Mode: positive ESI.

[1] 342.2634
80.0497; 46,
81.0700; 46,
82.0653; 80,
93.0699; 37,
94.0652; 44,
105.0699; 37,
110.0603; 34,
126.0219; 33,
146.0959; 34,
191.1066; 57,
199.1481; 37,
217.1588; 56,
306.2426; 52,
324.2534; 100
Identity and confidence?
Best ion formula, uncertain: C19H36NO4+. RT = 268 s.
Peak formulas, by exact mass: 324.2534 C19H34NO3+; 306.2426 C19H32NO2+; 146.0959 C10H12N+; 110.0603 C6H8NO+; 105.0699 C8H9+; 94.0652 C6H8N+; 93.0699 C7H9+; 82.0653 C5H8N+; 81.0700 C6H9+; 80.0497 C5H6N+

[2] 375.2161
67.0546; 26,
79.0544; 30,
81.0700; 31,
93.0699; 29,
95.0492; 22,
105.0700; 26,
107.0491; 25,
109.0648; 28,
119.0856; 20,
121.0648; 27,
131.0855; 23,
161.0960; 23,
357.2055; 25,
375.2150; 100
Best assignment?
The ion is C22H31O5+. RT = 272 s.
Peak formulas, by exact mass: 375.2150 C22H31O5+ (precursor); 357.2055 C22H29O4+; 161.0960 C11H13O+; 121.0648 C8H9O+; 119.0856 C9H11+; 109.0648 C7H9O+; 107.0491 C7H7O+; 105.0700 C8H9+; 95.0492 C6H7O+; 93.0699 C7H9+; 81.0700 C6H9+; 79.0544 C6H7+; 67.0546 C5H7+

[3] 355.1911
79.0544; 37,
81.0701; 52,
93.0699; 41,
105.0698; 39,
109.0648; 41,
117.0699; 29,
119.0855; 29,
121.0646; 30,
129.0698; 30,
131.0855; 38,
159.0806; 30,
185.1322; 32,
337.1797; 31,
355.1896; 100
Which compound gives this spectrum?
The ion is C22H27O4+. RT = 285 s.
Peak formulas, by exact mass: 355.1896 C22H27O4+ (precursor); 337.1797 C22H25O3+; 185.1322 C14H17+; 159.0806 C11H11O+; 129.0698 C10H9+; 121.0646 C8H9O+; 119.0855 C9H11+; 117.0699 C9H9+; 109.0648 C7H9O+; 105.0698 C8H9+; 93.0699 C7H9+; 81.0701 C6H9+; 79.0544 C6H7+

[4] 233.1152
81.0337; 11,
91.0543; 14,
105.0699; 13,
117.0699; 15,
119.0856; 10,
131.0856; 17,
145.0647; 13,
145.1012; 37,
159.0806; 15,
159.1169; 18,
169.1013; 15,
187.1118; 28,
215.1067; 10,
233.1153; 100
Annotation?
The ion is C12H18NaO3+. Another ion of the same compound would help confirm this. RT = 282 s.
Peak formulas, by exact mass: 233.1153 C12H18NaO3+ (precursor); 159.1169 C12H15+; 159.0806 C11H11O+; 145.1012 C11H13+; 145.0647 C10H9O+; 119.0856 C9H11+; 117.0699 C9H9+; 105.0699 C8H9+; 91.0543 C7H7+; 81.0337 C5H5O+

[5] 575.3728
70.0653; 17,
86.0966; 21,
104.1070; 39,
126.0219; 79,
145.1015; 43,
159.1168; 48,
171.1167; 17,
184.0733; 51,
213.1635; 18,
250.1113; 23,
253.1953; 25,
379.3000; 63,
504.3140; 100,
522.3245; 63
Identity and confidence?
C29H55N2O7S+ fits the precursor and fragments; [M+NH4]+ of C29H51NO7S. Structure not assigned. RT = 279 s.
Peak formulas, by exact mass: 522.3245 C29H48NO5S+; 504.3140 C29H46NO4S+; 253.1953 C19H25+; 250.1113 C10H20NO4S+; 213.1635 C16H21+; 184.0733 C9H12O4+•; 171.1167 C13H15+; 159.1168 C12H15+; 145.1015 C11H13+; 126.0219 C2H8NO3S+; 104.1070 C5H14NO+; 86.0966 C5H12N+; 70.0653 C4H8N+

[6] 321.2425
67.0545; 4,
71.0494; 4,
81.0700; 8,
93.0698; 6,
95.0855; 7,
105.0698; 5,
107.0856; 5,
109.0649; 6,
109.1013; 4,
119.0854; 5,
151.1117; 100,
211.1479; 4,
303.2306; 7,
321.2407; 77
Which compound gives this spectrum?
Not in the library, but it fragments like FA 18:3;O offset by +26.0157 = +C2H2. So [M+H]+ of C20H32O3. The formula is firmer than the structure. RT = 270 s.
Peak formulas, by exact mass: 321.2407 C20H33O3+ (precursor); 151.1117 C10H15O+; 119.0854 C9H11+; 109.1013 C8H13+; 109.0649 C7H9O+; 107.0856 C8H11+; 105.0698 C8H9+; 95.0855 C7H11+; 93.0698 C7H9+; 81.0700 C6H9+; 67.0545 C5H7+

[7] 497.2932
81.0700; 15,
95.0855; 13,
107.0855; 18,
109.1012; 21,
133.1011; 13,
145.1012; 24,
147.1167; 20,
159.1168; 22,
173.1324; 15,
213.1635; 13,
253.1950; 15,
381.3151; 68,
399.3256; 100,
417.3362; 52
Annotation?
The ion is C27H45O6S+. RT = 272 s.
Peak formulas, by exact mass: 417.3362 C27H45O3+; 399.3256 C27H43O2+; 253.1950 C19H25+; 213.1635 C16H21+; 173.1324 C13H17+; 159.1168 C12H15+; 147.1167 C11H15+; 145.1012 C11H13+; 109.1012 C8H13+; 107.0855 C8H11+; 95.0855 C7H11+; 81.0700 C6H9+

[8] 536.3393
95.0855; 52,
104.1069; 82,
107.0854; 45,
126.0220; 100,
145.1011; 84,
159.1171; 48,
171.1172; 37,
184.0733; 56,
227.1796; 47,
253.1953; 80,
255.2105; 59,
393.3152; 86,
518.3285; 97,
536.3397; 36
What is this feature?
The ion is best explained as C30H50NO5S+. RT = 288 s.
Peak formulas, by exact mass: 536.3397 C30H50NO5S+ (precursor); 518.3285 C30H48NO4S+; 393.3152 C28H41O+; 255.2105 C19H27+; 253.1953 C19H25+; 227.1796 C17H23+; 184.0733 C9H12O4+•; 171.1172 C13H15+; 159.1171 C12H15+; 145.1011 C11H13+; 126.0220 C2H8NO3S+; 107.0854 C8H11+; 104.1069 C5H14NO+; 95.0855 C7H11+

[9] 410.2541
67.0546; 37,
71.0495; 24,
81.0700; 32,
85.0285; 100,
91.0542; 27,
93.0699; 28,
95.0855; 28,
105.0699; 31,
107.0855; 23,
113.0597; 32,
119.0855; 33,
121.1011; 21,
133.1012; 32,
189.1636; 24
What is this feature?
Lipid: CAR 15:4;O2 (C22H35NO6, [M+H]+). Only the carbons, unsaturation and extra oxygens of the chain are known. RT = 283 s.
Peak formulas, by exact mass: 189.1636 C14H21+; 121.1011 C9H13+; 119.0855 C9H11+; 113.0597 C6H9O2+; 107.0855 C8H11+; 105.0699 C8H9+; 95.0855 C7H11+; 93.0699 C7H9+; 91.0542 C7H7+; 85.0285 C4H5O2+; 81.0700 C6H9+; 71.0495 C4H7O+; 67.0546 C5H7+

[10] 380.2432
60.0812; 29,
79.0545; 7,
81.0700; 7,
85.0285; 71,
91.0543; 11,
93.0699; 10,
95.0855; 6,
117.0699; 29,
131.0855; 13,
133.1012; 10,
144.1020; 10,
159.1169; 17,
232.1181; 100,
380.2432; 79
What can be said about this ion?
acylcarnitine; CAR 14:4;O; C21H33NO5; [M+H]+. Only the carbons, unsaturation and extra oxygens of the chain are known. RT = 276 s.
Peak formulas, by exact mass: 380.2432 C21H34NO5+ (precursor); 232.1181 C10H18NO5+; 159.1169 C12H15+; 144.1020 C7H14NO2+; 117.0699 C9H9+; 95.0855 C7H11+; 93.0699 C7H9+; 91.0543 C7H7+; 85.0285 C4H5O2+; 81.0700 C6H9+; 79.0545 C6H7+; 60.0812 C3H10N+

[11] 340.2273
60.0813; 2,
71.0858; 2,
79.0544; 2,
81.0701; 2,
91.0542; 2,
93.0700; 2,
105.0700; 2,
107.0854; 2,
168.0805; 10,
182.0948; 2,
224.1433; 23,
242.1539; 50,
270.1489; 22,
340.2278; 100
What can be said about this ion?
Best ion formula, uncertain: C22H30NO2+. RT = 273 s.
Peak formulas, by exact mass: 340.2278 C22H30NO2+ (precursor); 270.1489 C17H20NO2+; 242.1539 C16H20NO+; 224.1433 C16H18N+; 168.0805 C12H10N+; 105.0700 C8H9+; 79.0544 C6H7+

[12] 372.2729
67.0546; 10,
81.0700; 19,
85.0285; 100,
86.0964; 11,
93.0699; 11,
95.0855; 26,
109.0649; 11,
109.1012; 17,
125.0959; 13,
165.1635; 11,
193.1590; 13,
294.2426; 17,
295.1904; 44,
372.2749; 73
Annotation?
Level 3: CAR 13:1;O | C20H37NO5 | [M+H]+. RT = 261 s.
Peak formulas, by exact mass: 372.2749 C20H38NO5+ (precursor); 295.1904 C17H27O4+; 294.2426 C18H32NO2+; 193.1590 C13H21O+; 165.1635 C12H21+; 125.0959 C8H13O+; 109.1012 C8H13+; 109.0649 C7H9O+; 95.0855 C7H11+; 93.0699 C7H9+; 86.0964 C5H12N+; 85.0285 C4H5O2+; 81.0700 C6H9+; 67.0546 C5H7+

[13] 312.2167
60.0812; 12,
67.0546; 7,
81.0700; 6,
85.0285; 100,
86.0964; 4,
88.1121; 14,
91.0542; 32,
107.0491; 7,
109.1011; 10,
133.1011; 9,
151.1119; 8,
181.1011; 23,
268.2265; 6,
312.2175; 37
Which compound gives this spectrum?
CAR 10:2, C17H29NO4, [M+H]+; acylcarnitine by its class-specific fragments. The chain is known only by its carbons and double bonds. RT = 264 s.
Peak formulas, by exact mass: 312.2175 C17H30NO4+ (precursor); 268.2265 C16H30NO2+; 181.1011 C14H13+; 151.1119 C10H15O+; 109.1011 C8H13+; 107.0491 C7H7O+; 91.0542 C7H7+; 88.1121 C5H14N+; 86.0964 C5H12N+; 85.0285 C4H5O2+; 81.0700 C6H9+; 67.0546 C5H7+; 60.0812 C3H10N+

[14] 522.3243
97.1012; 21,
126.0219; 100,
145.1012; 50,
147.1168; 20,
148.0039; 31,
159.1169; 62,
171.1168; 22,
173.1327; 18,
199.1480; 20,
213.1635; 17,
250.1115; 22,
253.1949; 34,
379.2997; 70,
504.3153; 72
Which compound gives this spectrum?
Level 3: related to the [M+H-2H2O]+ ion of Taurocholic acid, CC(CCC(O)=NCCS(=O)(=O)O)C1CCC2C3C(O)CC4CC(O)CCC4(C)C3CC(O)C12C, with +C3H6 (+42.0470 Da). Ion formula C29H48NO5S+. The formula is firmer than the structure. RT = 278 s.
Peak formulas, by exact mass: 504.3153 C29H46NO4S+; 379.2997 C27H39O+; 253.1949 C19H25+; 250.1115 C10H20NO4S+; 213.1635 C16H21+; 199.1480 C15H19+; 173.1327 C13H17+; 171.1168 C13H15+; 159.1169 C12H15+; 147.1168 C11H15+; 145.1012 C11H13+; 126.0219 C2H8NO3S+

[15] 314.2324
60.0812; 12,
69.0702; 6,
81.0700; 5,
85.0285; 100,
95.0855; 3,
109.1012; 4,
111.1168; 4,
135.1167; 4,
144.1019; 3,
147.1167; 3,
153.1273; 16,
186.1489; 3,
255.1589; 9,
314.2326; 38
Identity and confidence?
[M+H]+ of CAR 10:1, C17H31NO4 (rule-based lipid annotation). RT = 265 s.
Peak formulas, by exact mass: 314.2326 C17H32NO4+ (precursor); 255.1589 C14H23O4+; 153.1273 C10H17O+; 135.1167 C10H15+; 109.1012 C8H13+; 85.0285 C4H5O2+; 81.0700 C6H9+; 69.0702 C5H9+; 60.0812 C3H10N+

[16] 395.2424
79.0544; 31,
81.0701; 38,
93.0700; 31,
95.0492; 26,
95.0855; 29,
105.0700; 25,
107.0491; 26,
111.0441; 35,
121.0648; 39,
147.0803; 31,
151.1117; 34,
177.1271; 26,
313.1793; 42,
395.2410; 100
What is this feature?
The ion is C22H35O6+. RT = 270 s.
Peak formulas, by exact mass: 395.2410 C22H35O6+ (precursor); 313.1793 C20H25O3+; 177.1271 C12H17O+; 151.1117 C10H15O+; 147.0803 C10H11O+; 121.0648 C8H9O+; 111.0441 C6H7O2+; 107.0491 C7H7O+; 105.0700 C8H9+; 95.0855 C7H11+; 95.0492 C6H7O+; 93.0700 C7H9+; 81.0701 C6H9+; 79.0544 C6H7+

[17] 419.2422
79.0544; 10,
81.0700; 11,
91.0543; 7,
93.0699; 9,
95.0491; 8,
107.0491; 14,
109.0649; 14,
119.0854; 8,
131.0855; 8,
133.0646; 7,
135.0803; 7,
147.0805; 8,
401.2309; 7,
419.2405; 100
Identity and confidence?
The ion is C24H35O6+. RT = 280 s.
Peak formulas, by exact mass: 419.2405 C24H35O6+ (precursor); 401.2309 C24H33O5+; 147.0805 C10H11O+; 135.0803 C9H11O+; 133.0646 C9H9O+; 119.0854 C9H11+; 109.0649 C7H9O+; 107.0491 C7H7O+; 95.0491 C6H7O+; 93.0699 C7H9+; 91.0543 C7H7+; 81.0700 C6H9+; 79.0544 C6H7+

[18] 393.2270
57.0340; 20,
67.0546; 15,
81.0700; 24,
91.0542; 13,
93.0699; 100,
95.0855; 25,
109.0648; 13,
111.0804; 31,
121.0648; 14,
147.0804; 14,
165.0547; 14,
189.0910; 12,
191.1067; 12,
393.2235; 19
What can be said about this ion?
The ion is C22H33O6+. RT = 275 s.
Peak formulas, by exact mass: 393.2235 C22H33O6+ (precursor); 191.1067 C12H15O2+; 189.0910 C12H13O2+; 165.0547 C9H9O3+; 147.0804 C10H11O+; 121.0648 C8H9O+; 111.0804 C7H11O+; 109.0648 C7H9O+; 95.0855 C7H11+; 93.0699 C7H9+; 91.0542 C7H7+; 81.0700 C6H9+; 67.0546 C5H7+; 57.0340 C3H5O+

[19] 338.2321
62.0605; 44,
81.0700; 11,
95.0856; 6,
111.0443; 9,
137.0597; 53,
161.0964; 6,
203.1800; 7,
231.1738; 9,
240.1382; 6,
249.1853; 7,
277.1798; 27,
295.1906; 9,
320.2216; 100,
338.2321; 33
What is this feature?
Ion C19H32NO4+, likely [M+H]+ of C19H31NO4; structure open. RT = 260 s.
Peak formulas, by exact mass: 338.2321 C19H32NO4+ (precursor); 320.2216 C19H30NO3+; 295.1906 C17H27O4+; 277.1798 C17H25O3+; 249.1853 C16H25O2+; 240.1382 C16H18NO+; 231.1738 C16H23O+; 203.1800 C15H23+; 161.0964 C11H13O+; 137.0597 C8H9O2+; 111.0443 C6H7O2+; 95.0856 C7H11+; 81.0700 C6H9+; 62.0605 C2H8NO+

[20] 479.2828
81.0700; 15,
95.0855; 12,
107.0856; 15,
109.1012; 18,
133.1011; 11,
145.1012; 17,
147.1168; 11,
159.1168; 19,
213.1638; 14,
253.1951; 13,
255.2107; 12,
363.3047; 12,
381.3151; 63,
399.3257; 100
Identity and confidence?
The ion is C27H43O5S+. Likely class: Steroids and steroid derivatives. RT = 274 s.
Peak formulas, by exact mass: 399.3257 C27H43O2+; 381.3151 C27H41O+; 255.2107 C19H27+; 253.1951 C19H25+; 213.1638 C16H21+; 159.1168 C12H15+; 147.1168 C11H15+; 145.1012 C11H13+; 109.1012 C8H13+; 107.0856 C8H11+; 95.0855 C7H11+; 81.0700 C6H9+

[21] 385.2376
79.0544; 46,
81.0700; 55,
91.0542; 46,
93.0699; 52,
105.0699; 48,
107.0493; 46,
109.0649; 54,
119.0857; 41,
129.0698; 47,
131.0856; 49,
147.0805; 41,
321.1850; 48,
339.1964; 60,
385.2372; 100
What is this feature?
Level 3: related to the [M+H]+ ion of Canrenoic acid, CC12CCC(=O)C=C1C=CC1C2CCC2(C)C1CCC2(O)CCC(=O)O, with +C2H2 (+26.0157 Da). Likely C24H32O4, observed as [M+H]+. The link is tentative. RT = 279 s.
Peak formulas, by exact mass: 385.2372 C24H33O4+ (precursor); 147.0805 C10H11O+; 129.0698 C10H9+; 119.0857 C9H11+; 109.0649 C7H9O+; 107.0493 C7H7O+; 105.0699 C8H9+; 93.0699 C7H9+; 91.0542 C7H7+; 81.0700 C6H9+; 79.0544 C6H7+

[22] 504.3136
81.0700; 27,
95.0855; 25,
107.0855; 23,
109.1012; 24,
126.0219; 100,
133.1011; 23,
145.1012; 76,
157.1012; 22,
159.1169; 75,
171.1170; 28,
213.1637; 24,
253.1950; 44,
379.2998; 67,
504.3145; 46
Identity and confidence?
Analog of FA 22:6 amide of taurine; mass difference +68.0626, +C5H8. Ion C29H46NO4S+, neutral C29H45NO4S. The scaffold is a hypothesis. RT = 278 s.
Peak formulas, by exact mass: 504.3145 C29H46NO4S+ (precursor); 379.2998 C27H39O+; 253.1950 C19H25+; 213.1637 C16H21+; 171.1170 C13H15+; 159.1169 C12H15+; 157.1012 C12H13+; 145.1012 C11H13+; 126.0219 C2H8NO3S+; 109.1012 C8H13+; 107.0855 C8H11+; 95.0855 C7H11+

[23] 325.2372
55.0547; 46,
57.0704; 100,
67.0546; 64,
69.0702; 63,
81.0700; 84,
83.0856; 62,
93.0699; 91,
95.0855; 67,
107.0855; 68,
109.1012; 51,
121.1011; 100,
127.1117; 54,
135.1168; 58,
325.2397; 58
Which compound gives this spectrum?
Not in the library, but it fragments like MG 18:3 offset by -28.0313 = -C2H4. Likely C19H32O4, observed as [M+H]+. The link is tentative. RT = 273 s.
Peak formulas, by exact mass: 325.2397 C19H33O4+ (precursor); 135.1168 C10H15+; 121.1011 C9H13+; 109.1012 C8H13+; 107.0855 C8H11+; 95.0855 C7H11+; 93.0699 C7H9+; 83.0856 C6H11+; 81.0700 C6H9+; 69.0702 C5H9+; 67.0546 C5H7+; 57.0704 C4H9+; 55.0547 C4H7+

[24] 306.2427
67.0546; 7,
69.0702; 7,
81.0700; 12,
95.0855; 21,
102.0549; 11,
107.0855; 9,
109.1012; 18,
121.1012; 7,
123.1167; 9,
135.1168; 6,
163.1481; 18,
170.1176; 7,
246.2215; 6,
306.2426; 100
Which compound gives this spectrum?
The ion is C19H32NO2+. RT = 263 s.
Peak formulas, by exact mass: 306.2426 C19H32NO2+ (precursor); 246.2215 C17H28N+; 170.1176 C9H16NO2+; 163.1481 C12H19+; 135.1168 C10H15+; 123.1167 C9H15+; 121.1012 C9H13+; 109.1012 C8H13+; 107.0855 C8H11+; 102.0549 C4H8NO2+; 95.0855 C7H11+; 81.0700 C6H9+; 69.0702 C5H9+; 67.0546 C5H7+

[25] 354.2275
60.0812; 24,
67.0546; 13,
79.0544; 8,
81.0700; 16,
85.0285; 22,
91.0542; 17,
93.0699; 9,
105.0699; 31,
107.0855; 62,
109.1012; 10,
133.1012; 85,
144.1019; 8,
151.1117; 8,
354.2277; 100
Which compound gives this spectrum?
Ion C19H32NO5+, likely [M+H]+ of C19H31NO5; structure open. RT = 260 s.
Peak formulas, by exact mass: 354.2277 C19H32NO5+ (precursor); 151.1117 C10H15O+; 144.1019 C7H14NO2+; 109.1012 C8H13+; 107.0855 C8H11+; 105.0699 C8H9+; 93.0699 C7H9+; 91.0542 C7H7+; 85.0285 C4H5O2+; 81.0700 C6H9+; 79.0544 C6H7+; 67.0546 C5H7+; 60.0812 C3H10N+
Possible structures for C19H31NO5 [M+H]+ (probability): CCC=CCC1C(=O)CCC1CC(=O)OC(CC(=O)[O-])C[N+](C)(C)C (in silico): 18%; something else: 82%

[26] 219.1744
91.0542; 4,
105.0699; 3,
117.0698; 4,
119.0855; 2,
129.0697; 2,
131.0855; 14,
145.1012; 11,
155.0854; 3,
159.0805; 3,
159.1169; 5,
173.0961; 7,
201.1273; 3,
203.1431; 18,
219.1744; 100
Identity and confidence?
The ion is C15H23O+. RT = 288 s.
Peak formulas, by exact mass: 219.1744 C15H23O+ (precursor); 203.1431 C14H19O+; 159.1169 C12H15+; 145.1012 C11H13+; 119.0855 C9H11+; 117.0698 C9H9+; 105.0699 C8H9+; 91.0542 C7H7+

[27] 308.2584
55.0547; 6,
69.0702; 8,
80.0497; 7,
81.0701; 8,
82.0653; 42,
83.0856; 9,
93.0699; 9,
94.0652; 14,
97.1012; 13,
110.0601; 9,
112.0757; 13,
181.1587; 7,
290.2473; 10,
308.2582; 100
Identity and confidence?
The ion is C19H34NO2+. RT = 269 s.
Peak formulas, by exact mass: 308.2582 C19H34NO2+ (precursor); 290.2473 C19H32NO+; 181.1587 C12H21O+; 112.0757 C6H10NO+; 110.0601 C6H8NO+; 97.1012 C7H13+; 94.0652 C6H8N+; 93.0699 C7H9+; 83.0856 C6H11+; 82.0653 C5H8N+; 81.0701 C6H9+; 80.0497 C5H6N+; 69.0702 C5H9+; 55.0547 C4H7+

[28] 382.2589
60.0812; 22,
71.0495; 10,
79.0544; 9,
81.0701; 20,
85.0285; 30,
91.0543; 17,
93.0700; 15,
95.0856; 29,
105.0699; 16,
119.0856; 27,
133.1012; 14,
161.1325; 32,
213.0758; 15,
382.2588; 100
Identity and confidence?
Level 3: CAR 14:3;O | C21H35NO5 | [M+H]+. RT = 281 s.
Peak formulas, by exact mass: 382.2588 C21H36NO5+ (precursor); 213.0758 C10H13O5+; 161.1325 C12H17+; 119.0856 C9H11+; 105.0699 C8H9+; 95.0856 C7H11+; 93.0700 C7H9+; 91.0543 C7H7+; 85.0285 C4H5O2+; 81.0701 C6H9+; 79.0544 C6H7+; 71.0495 C4H7O+; 60.0812 C3H10N+

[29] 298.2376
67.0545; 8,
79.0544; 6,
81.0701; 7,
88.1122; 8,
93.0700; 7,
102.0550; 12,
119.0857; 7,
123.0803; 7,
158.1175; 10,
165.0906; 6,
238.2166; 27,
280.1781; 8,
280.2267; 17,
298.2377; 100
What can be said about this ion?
The ion is C17H32NO3+. RT = 267 s.
Peak formulas, by exact mass: 298.2377 C17H32NO3+ (precursor); 280.2267 C17H30NO2+; 238.2166 C15H28NO+; 158.1175 C8H16NO2+; 123.0803 C8H11O+; 119.0857 C9H11+; 102.0550 C4H8NO2+; 93.0700 C7H9+; 88.1122 C5H14N+; 81.0701 C6H9+; 79.0544 C6H7+; 67.0545 C5H7+

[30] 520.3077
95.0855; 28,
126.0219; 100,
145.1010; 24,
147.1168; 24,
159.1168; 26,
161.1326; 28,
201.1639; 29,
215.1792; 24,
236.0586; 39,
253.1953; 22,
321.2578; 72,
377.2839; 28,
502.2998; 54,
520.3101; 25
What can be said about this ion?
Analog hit: (((7a,12b)-7,12-dihydroxy-24-oxocholan-24-yl)amino)ethanesulfonic acid | CC(CCC(=O)NCCS(=O)(=O)O)C1CCC2C3C(O)CC4CCCCC4(C)C3CC(O)C12C | [M+H-2H2O]+ | delta +56.0262 | +C3H4O. Ion formula C29H46NO5S+. The link is tentative. RT = 286 s.
Peak formulas, by exact mass: 520.3101 C29H46NO5S+ (precursor); 377.2839 C27H37O+; 321.2578 C24H33+; 215.1792 C16H23+; 201.1639 C15H21+; 161.1326 C12H17+; 159.1168 C12H15+; 147.1168 C11H15+; 145.1010 C11H13+; 126.0219 C2H8NO3S+; 95.0855 C7H11+

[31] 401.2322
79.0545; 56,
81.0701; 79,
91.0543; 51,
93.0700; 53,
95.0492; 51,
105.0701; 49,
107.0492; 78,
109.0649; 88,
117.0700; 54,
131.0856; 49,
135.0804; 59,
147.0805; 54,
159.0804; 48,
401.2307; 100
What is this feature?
The ion is C24H33O5+. RT = 263 s.
Peak formulas, by exact mass: 401.2307 C24H33O5+ (precursor); 159.0804 C11H11O+; 147.0805 C10H11O+; 135.0804 C9H11O+; 117.0700 C9H9+; 109.0649 C7H9O+; 107.0492 C7H7O+; 105.0701 C8H9+; 95.0492 C6H7O+; 93.0700 C7H9+; 91.0543 C7H7+; 81.0701 C6H9+; 79.0545 C6H7+

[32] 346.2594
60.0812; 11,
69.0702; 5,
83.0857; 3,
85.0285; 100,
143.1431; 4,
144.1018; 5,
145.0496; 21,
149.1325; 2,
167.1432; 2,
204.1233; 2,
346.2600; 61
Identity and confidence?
Fragments are those of a acylcarnitine. Mass fits CAR 11:0;O, C18H35NO5, as [M+H]+. Only the carbons, unsaturation and extra oxygens of the chain are known. RT = 265 s.
Peak formulas, by exact mass: 346.2600 C18H36NO5+ (precursor); 145.0496 C6H9O4+; 144.1018 C7H14NO2+; 143.1431 C9H19O+; 85.0285 C4H5O2+; 69.0702 C5H9+; 60.0812 C3H10N+

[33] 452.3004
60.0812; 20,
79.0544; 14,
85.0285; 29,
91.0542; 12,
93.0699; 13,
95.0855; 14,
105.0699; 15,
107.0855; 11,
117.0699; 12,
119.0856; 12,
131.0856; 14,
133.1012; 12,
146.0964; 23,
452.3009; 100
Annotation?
Level 3: CAR 18:4;O2 | C25H41NO6 | [M+H]+. Only the carbons, unsaturation and extra oxygens of the chain are known. RT = 273 s.
Peak formulas, by exact mass: 452.3009 C25H42NO6+ (precursor); 146.0964 C10H12N+; 119.0856 C9H11+; 117.0699 C9H9+; 107.0855 C8H11+; 105.0699 C8H9+; 95.0855 C7H11+; 93.0699 C7H9+; 91.0542 C7H7+; 85.0285 C4H5O2+; 79.0544 C6H7+; 60.0812 C3H10N+

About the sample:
Source given for the study: environmental samples
MS platform: Q Exactive
Run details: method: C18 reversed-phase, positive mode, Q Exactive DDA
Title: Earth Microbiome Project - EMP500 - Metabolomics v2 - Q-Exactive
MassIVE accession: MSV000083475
